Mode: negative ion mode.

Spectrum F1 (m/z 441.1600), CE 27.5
59.014	100	C2H3O2-
71.014	63	C3H3O2-
85.066	92	C5H9O-
89.024	77	C3H5O3-
101.025	37	C4H5O3-
101.061	58	C5H9O2-
149.046	35	C5H9O5-
235.119	31	C10H19O6-
293.088	59	C11H17O9-
381.177	44
ID: Ion formula C17H29O13-; adduct and structure open. Class: Fatty Acyls. Confidence 0.98.

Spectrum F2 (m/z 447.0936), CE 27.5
59.014	10
151.004	4
227.035	52	C13H7O4-
228.039	4
255.030	66
256.036	12
284.033	79	C15H8O6-•
285.040	69	C15H9O6-
286.044	5
447.093	100	precursor
ID: [M-H]-, C21H20O11, O=c1c(OC2OC(CO)C(O)C(O)C2O)c(-c2ccc(O)cc2)oc2cc(O)cc(O)c12, Kaempferol-3-O-glucoside [level 2] Stereochemistry is not determined. Class: Phenylpropanoids and polyketides / Flavonoids.

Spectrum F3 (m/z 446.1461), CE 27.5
59.014	14	C2H3O2-
71.014	5	C3H3O2-
93.035	10	C6H5O-
118.030	19	C7H4NO-
136.041	87	C7H6NO2-
164.072	6	C9H10NO2-
240.103	49	C15H14NO2-
284.093	100	C16H14NO4-
285.096	7
446.147	20	precursor
ID: Ion C22H24NO9-, likely [M-H]- of C22H25NO9; structure open. Confidence 1.00.
Ranked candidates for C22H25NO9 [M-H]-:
O=C(NC(Cc1ccccc1)C(=O)O)c1ccccc1OC1OC(CO)C(O)C(O)C1O (in silico), p=0.15
something else, p=0.85

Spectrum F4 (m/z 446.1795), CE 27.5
92.051	23	C6H6N-
126.068	37	C5H8N3O-
128.036	25	C5H6NO3-
137.025	27	C7H5O3-
148.041	19	C8H6NO2-
163.077	13	C10H11O2-
275.115	32	C13H15N4O3-
360.168	17	C17H22N5O4- (loss of C2H2N2O2)
404.158	100	C18H22N5O6- (loss of CH2N2)
446.181	67	precursor
ID: Ion C19H24N7O6-, likely [M-H]- of C19H25N7O6; structure open. Class: Carboxylic acids and derivatives. Confidence 0.97.
Ranked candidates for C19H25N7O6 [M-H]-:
NC1=NC2NCC(CNc3ccc(C(=O)NC(CCC(=O)O)C(=O)O)cc3)NC2C(=O)N1, p=0.37
something else, p=0.63

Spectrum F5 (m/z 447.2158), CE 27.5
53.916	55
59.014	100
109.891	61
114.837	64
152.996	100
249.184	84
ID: Not annotated.

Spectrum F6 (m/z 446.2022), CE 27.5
59.014	100	C2H3O2-
71.014	14	C3H3O2-
89.025	14	C3H5O3-
101.025	8	C4H5O3-
113.025	5	C5H5O3-
125.025	10	C6H5O3-
137.025	7	C7H5O3-
249.008	8
387.040	23
403.200	5
ID: Ion formula C20H32NO10-; adduct and structure open. Confidence 0.94.

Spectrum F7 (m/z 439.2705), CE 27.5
59.014	26	C2H3O2-
71.014	24	C3H3O2-
73.030	12	C3H5O2-
75.009	8	C2H3O3-
113.025	14	C5H5O3-
273.223	8	C19H29O-
277.218	100	C18H29O2-
291.233	32	C19H31O2-
319.228	20	C20H31O3-
331.227	10	C21H31O3-
ID: Ion C24H39O7-, likely [M-H]- of C24H40O7; structure open. Confidence 0.98.

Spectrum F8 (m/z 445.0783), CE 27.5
59.014	19	C2H3O2-
105.020	14	C3H5O4-
109.030	34	C6H5O2-
147.045	100	C9H7O2-
159.045	23	C10H7O2-
229.014	21
269.082	40	C16H13O4-
295.062	14	C17H11O5-
313.072	15	C17H13O6-
339.051	59	C18H11O7-
ID: Ion C21H17O11-, likely [M-H]- of C21H18O11; structure open. Confidence 1.00.

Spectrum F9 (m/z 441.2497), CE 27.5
59.014	100	C2H3O2-
71.014	5	C3H3O2-
73.030	6	C3H5O2-
101.024	4	C4H5O3-
359.149	4
ID: Ion C23H37O8-, likely [M-H]- of C23H38O8; structure open. Confidence 0.92.

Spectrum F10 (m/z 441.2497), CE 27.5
59.014	100	C2H3O2-
71.014	5	C3H3O2-
73.030	4	C3H5O2-
96.960	5
361.111	5
381.068	9
ID: Ion C23H37O8-, likely [M-H]- of C23H38O8; structure open. Confidence 0.91.

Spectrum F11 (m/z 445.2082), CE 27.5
59.014	100	C2H3O2-
71.014	16	C3H3O2-
89.025	17	C3H5O3-
109.030	21	C6H5O2-
147.045	57	C9H7O2-
159.045	17	C10H7O2-
205.124	14	C13H17O2-
229.015	13
269.082	22
339.051	40
ID: Ion formula C21H33O10-; adduct and structure open. Confidence 0.97.

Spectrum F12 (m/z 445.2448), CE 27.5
59.014	75	C2H3O2-
71.014	27	C3H3O2-
73.030	42	C3H5O2-
101.024	26	C4H5O3-
113.025	9	C5H5O3-
223.171	28	C14H23O2-
241.181	12	C14H25O3-
385.222	9	C20H33O7- (loss of C2H4O2)
403.234	28	C20H35O8- (loss of C2H2O)
445.244	100	precursor
ID: Ion formula C22H37O9-; adduct and structure open. Confidence 1.00.

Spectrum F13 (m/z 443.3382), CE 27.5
59.014	3
307.301	94	C21H39O-
308.304	10
351.291	49	C22H39O3- (loss of C3H8O3)
352.294	7
369.301	100	C22H41O4- (loss of C3H6O2)
370.306	9
399.328	4
ID: Ion formula C25H47O6-; adduct and structure open. Confidence 1.00.

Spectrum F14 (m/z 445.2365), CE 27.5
78.959	7	O3P-
110.985	5	CH4O4P-
167.011	3
185.022	4	C4H10O6P-
277.217	100	C18H29O2-
278.221	9
445.234	6	precursor
ID: Ion C22H38O7P-, likely [M-H]- of C22H39O7P; structure open. Confidence 0.98.
Ranked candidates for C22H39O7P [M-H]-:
CCC=CCC=CCC=CCCCCCCCC(=O)OCC(O)COP(=O)(O)OC (in silico), p=0.13
CCC=CCC=CCC=CCCCCCCCC(=O)OC(CO)COP(=O)(O)OC (in silico), p=0.04
something else, p=0.83

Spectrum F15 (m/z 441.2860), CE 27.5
59.014	29	C2H3O2-
71.014	19	C3H3O2-
73.030	10	C3H5O2-
75.009	8	C2H3O3-
113.025	15	C5H5O3-
279.233	100	C18H31O2-
280.236	11
293.248	33	C19H33O2-
321.243	14	C20H33O3-
333.243	12	C21H33O3-
ID: Ion C24H41O7-, likely [M-H]- of C24H42O7; structure open. Confidence 0.99.
Ranked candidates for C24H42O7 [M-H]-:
CCCCCC=CCC=CCCCCCCCC(=O)C1(O)OC(CO)C(O)C(O)C1O, p=0.10
something else, p=0.90

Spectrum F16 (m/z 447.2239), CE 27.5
59.014	19	C2H3O2-
71.014	38	C3H3O2-
73.030	20	C3H5O2-
83.014	7	C4H3O2-
85.030	19	C4H5O2-
101.025	35	C4H5O3-
113.025	17	C5H5O3-
161.046	19	C6H9O5-
315.181	36	C16H27O6-
447.224	100	precursor
ID: Ion C21H35O10-, likely [M-H]- of C21H36O10; structure open. Class: Prenol lipids. Confidence 0.99.

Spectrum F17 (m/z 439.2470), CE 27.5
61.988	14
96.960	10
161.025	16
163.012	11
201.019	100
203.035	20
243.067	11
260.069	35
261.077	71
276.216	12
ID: No confident match or formula.

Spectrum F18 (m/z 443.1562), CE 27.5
59.014	28	C2H3O2-
61.988	23
71.014	17	C3H3O2-
123.009	100
138.032	61	C7H6O3-•
191.072	19	C11H11O3-
203.072	66	C12H11O3-
221.082	64	C12H13O4-
280.044	17	C9H12O10-•
383.085	33
ID: Ion formula C20H27O11-; adduct and structure open. Confidence 0.95.

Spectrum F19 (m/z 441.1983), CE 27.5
59.014	75	C2H3O2-
71.014	42	C3H3O2-
73.029	21	C3H5O2-
83.014	14	C4H3O2-
85.030	22	C4H5O2-
85.066	64	C5H9O-
101.025	45	C4H5O3-
113.024	16	C5H5O3-
235.119	80	C10H19O6-
381.177	100	C16H29O10- (loss of C2H4O2)
ID: Ion C18H33O12-, likely [M+CH3COO]- of C16H30O10; structure open. Confidence 0.92.
Ranked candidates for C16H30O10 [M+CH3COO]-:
CC(C)COC1OC(COC2OC(C)C(O)C(O)C2O)C(O)C(O)C1O (in silico), p=0.09
CC1OC(OCC2OC(OC(C)(C)C)C(O)C(O)C2O)C(O)C(O)C1O, p=0.03
CCC(C)OC1OC(COC2OC(C)C(O)C(O)C2O)C(O)C(O)C1O (in silico), p=0.03
something else, p=0.85

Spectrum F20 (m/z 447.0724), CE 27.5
227.035	15	C13H7O4-
243.029	10	C13H7O5-
255.030	40
284.033	30	C15H8O6-•
285.041	100	C15H9O6-
295.025	25
296.033	21
297.040	20	C16H9O6-
405.061	20	C22H13O8- (loss of C2H2O)
447.074	75	precursor
ID: Ion C24H15O9-, likely [M-H]- of C24H16O9; structure open. Confidence 0.98.
Ranked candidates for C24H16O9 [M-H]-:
O=C1CC(c2cc(O)ccc2O)c2c(cc(O)c3c(=O)cc(-c4ccc(O)c(O)c4)oc23)O1 (in silico), p=0.05
Mururin A, O=c1cc2oc3cc4c(c5oc(O)cc(c2cc1O)c35)CC(O)C(c1ccc(O)c(O)c1)O4, p=0.05
O=C1CC(c2ccc(O)c(O)c2)c2c(cc(O)c3c(=O)cc(-c4ccc(O)c(O)c4)oc23)O1 (in silico), p=0.04
something else, p=0.86

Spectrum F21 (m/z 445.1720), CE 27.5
59.014	100	C2H3O2-
71.014	36	C3H3O2-
73.030	41	C3H5O2-
89.025	26	C3H5O3-
101.025	41	C4H5O3-
119.050	29	C8H7O-
163.062	26	C6H11O5-
205.072	26	C8H13O6-
223.098	31
445.174	64	precursor
ID: Level 3: related to the [M-H]- ion of Forsythoside E, CC1OC(OCC2OC(OCCc3ccc(O)c(O)c3)C(O)C(O)C2O)C(O)C(O)C1O, with -O (-15.9949 Da). So [M-H]- of C20H30O11. Probably one oxygen fewer (a deoxy form); the site is not known. The formula is firmer than the structure.

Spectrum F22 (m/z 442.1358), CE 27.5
121.030	100	C7H5O2-
122.033	4
134.038	8
148.041	61	C8H6NO2-
178.027	4
193.051	16	C10H9O4-
442.135	35	precursor
ID: Ion C19H24NO11-, likely [M-H]- of C19H25NO11; structure open. Class: Organooxygen compounds. Confidence 0.97.
Ranked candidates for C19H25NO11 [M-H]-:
N#CCc1ccc(O)cc1OC1OC(COC2OCC(O)C(O)C2O)C(O)C(O)C1O (in silico), p=0.12
N#CC(OC1OC(COC2OCC(O)C(O)C2O)C(O)C(O)C1O)c1cccc(O)c1, p=0.04
N#CCc1ccc(OC2OC(COC3OCC(O)C(O)C3O)C(O)C(O)C2O)c(O)c1 (in silico), p=0.03
something else, p=0.81

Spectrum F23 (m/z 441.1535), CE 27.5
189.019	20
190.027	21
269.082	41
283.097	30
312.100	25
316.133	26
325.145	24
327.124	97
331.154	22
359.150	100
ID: No confident match or formula.

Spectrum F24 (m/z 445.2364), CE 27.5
78.959	10	O3P-
110.986	7	CH4O4P-
167.012	5	C4H8O5P-
185.022	5	C4H10O6P-
277.217	100	C18H29O2-
278.221	9
445.237	8	precursor
ID: Ion C22H38O7P-, likely [M-H]- of C22H39O7P; structure open. Class: Glycerophospholipids. Confidence 0.98.
Ranked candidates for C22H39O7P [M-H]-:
CCC=CCC=CCC=CCCCCCCCC(=O)OCC(O)COP(=O)(O)OC (in silico), p=0.13
CCC=CCC=CCC=CCCCCCCCC(=O)OC(CO)COP(=O)(O)OC (in silico), p=0.04
something else, p=0.83

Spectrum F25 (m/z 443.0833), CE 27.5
60.993	13	CHO3-
88.988	100	C2HO4-
121.030	19	C7H5O2-
135.046	21	C8H7O2-
161.024	19	C9H5O3-
177.056	17	C10H9O3-
179.035	19	C9H7O4-
191.056	82	C7H11O6-
221.046	16	C11H9O5-
281.067	20	C13H13O7-
ID: Ion formula probably C18H19O13-. Confidence 0.82.

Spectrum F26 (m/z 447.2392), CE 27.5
133.030	20	C8H5O2-
134.038	7
135.045	27	C8H7O2-
161.025	100	C9H5O3-
162.028	4
179.035	11	C9H7O4-
285.207	10	C16H29O4-
447.239	54	precursor
ID: Ion C25H35O7-, likely [M-H]- of C25H36O7; structure open. Confidence 0.99.

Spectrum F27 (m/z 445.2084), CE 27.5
59.014	100	C2H3O2-
71.014	16	C3H3O2-
89.025	23	C3H5O3-
101.025	16	C4H5O3-
113.025	5	C5H5O3-
119.035	10	C4H7O4-
161.046	5	C6H9O5-
179.056	7	C6H11O6-
223.134	7	C13H19O3-
265.145	4	C15H21O4-
ID: Ion C21H33O10-, likely [M-H]- of C21H34O10; structure open. Class: Prenol lipids. Confidence 0.72.
Ranked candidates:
CC(C=CC1(O)C(C)(C)CC(OC2OC(CO)C(O)C(O)C2O)CC1(C)O)=CC(=O)O as [M-H]-, p=0.05
CC(=O)C=CC=C1C(C)(C)CC(OC2OC(CO)C(O)C(O)C2O)CC1(C)O as [M+HCOO]-, p=0.04
CC(=CCC(COC1OC(CO)C(O)C(O)C1O)C(C)C(=O)O)CC1CC(C)C(=O)O1 as [M-H]-, p=0.03
something else, p=0.88

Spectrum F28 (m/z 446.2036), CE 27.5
59.014	100	C2H3O2-
71.014	38	C3H3O2-
87.009	14	C3H3O3-
89.024	38	C3H5O3-
101.025	23	C4H5O3-
113.024	15	C5H5O3-
135.045	27	C8H7O2-
137.025	17	C7H5O3-
161.046	20	C6H9O5-
179.035	17	C9H7O4-
ID: Ion formula C20H32NO10-; adduct and structure open. Confidence 0.94.

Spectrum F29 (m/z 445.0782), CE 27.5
105.019	13	C3H5O4-
109.030	30	C6H5O2-
147.045	100	C9H7O2-
159.045	25	C10H7O2-
229.014	19
267.066	11	C16H11O4-
269.082	39	C16H13O4-
295.062	17	C17H11O5-
313.072	15	C17H13O6-
339.051	65	C18H11O7-
ID: Ion C21H17O11-, likely [M-H]- of C21H18O11; structure open. Confidence 1.00.

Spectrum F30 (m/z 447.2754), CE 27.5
117.035	43	C8H5O-
118.043	6
119.050	50	C8H7O-
121.030	10	C7H5O2-
123.045	4	C7H7O2-
145.030	66	C9H5O2-
163.040	13	C9H7O3-
177.056	6	C10H9O3-
415.250	6	C25H35O5- (loss of CH4O)
447.275	100	precursor
ID: Ion C26H39O6-, likely [M-H]- of C26H40O6; structure open. Confidence 0.98.

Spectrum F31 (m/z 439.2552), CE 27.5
59.014	100	C2H3O2-
71.014	18	C3H3O2-
85.030	8	C4H5O2-
101.025	14	C4H5O3-
133.030	7	C8H5O2-
161.025	15	C9H5O3-
161.046	8	C6H9O5-
177.020	15	C9H5O4-
179.035	7	C9H7O4-
379.234	54	C18H35O8- (loss of C2H4O2)
ID: Ion formula probably C20H39O10-. Confidence 0.64.

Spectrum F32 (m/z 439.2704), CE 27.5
59.014	23	C2H3O2-
71.014	32	C3H3O2-
113.025	16	C5H5O3-
211.126	9
217.003	10
273.222	9	C19H29O-
277.217	100	C18H29O2-
291.233	12	C19H31O2-
319.228	26	C20H31O3-
331.227	12
ID: Ion C24H39O7-, likely [M-H]- of C24H40O7; structure open. Confidence 0.95.

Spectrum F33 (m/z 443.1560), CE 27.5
59.014	4
117.035	6	C8H5O-
133.030	4	C8H5O2-
134.038	90	C8H6O2-•
149.061	10	C9H9O2-
160.017	12
175.040	10	C10H7O3-
193.051	100	C10H9O4-
194.054	5
443.159	12	precursor
ID: Ion C20H27O11-, likely [M-H]- of C20H28O11; structure open. Confidence 0.99.

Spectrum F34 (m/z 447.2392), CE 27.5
133.030	23	C8H5O2-
134.038	9
135.045	30	C8H7O2-
161.025	100	C9H5O3-
162.028	4
179.035	10	C9H7O4-
285.207	10	C16H29O4-
447.239	55	precursor
ID: Ion C25H35O7-, likely [M-H]- of C25H36O7; structure open. Confidence 0.99.

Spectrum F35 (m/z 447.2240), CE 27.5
59.014	100	C2H3O2-
71.014	20	C3H3O2-
89.025	7	C3H5O3-
101.024	12	C4H5O3-
113.025	9	C5H5O3-
138.069	6
153.092	21	C9H13O2-
161.046	25	C6H9O5-
225.150	47	C13H21O3-
387.203	24	C19H31O8- (loss of C2H4O2)
ID: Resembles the [M+HCOO]- spectrum of Dihydroroseoside (CC(C=CC1(O)C(C)CC(=O)CC1(C)C)OC1OC(CO)C(O)C(O)C1O, m/z 433.2079); the precursor differs by +CH2. That gives C20H34O8 ([M+HCOO]-). Probably one more CH2 (methylated form or homolog); the site is not known.

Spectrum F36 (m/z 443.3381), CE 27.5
279.234	21	C18H31O2-
307.301	100	C21H39O-
308.304	10
351.291	41	C22H39O3- (loss of C3H8O3)
352.292	4
369.301	82	C22H41O4- (loss of C3H6O2)
370.306	9
443.339	34	precursor
ID: Ion formula C25H47O6-; adduct and structure open. Confidence 1.00.

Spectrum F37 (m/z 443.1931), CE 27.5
59.014	100	C2H3O2-
71.014	9	C3H3O2-
85.030	5	C4H5O2-
105.020	5	C3H5O4-
113.025	5	C5H5O3-
135.045	13	C8H7O2-
179.108	11	C11H15O2-
203.108	17	C13H15O2-
206.095	6
221.118	83	C13H17O3-
ID: Ion formula C21H31O10-; adduct and structure open. Confidence 1.00.

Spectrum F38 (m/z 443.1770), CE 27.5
59.014	72	C2H3O2-
71.014	44	C3H3O2-
85.030	26	C4H5O2-
101.024	35	C4H5O3-
135.045	50	C8H7O2-
179.035	32	C9H7O4-
251.114	34	C10H19O7-
281.068	41
301.051	34
383.157	100	C15H27O11- (loss of C2H4O2)
ID: Ion formula C17H31O13-; adduct and structure open. Confidence 1.00.

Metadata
Source given for the study: Clematis chinensis
MS platform: Q Exactive
Title: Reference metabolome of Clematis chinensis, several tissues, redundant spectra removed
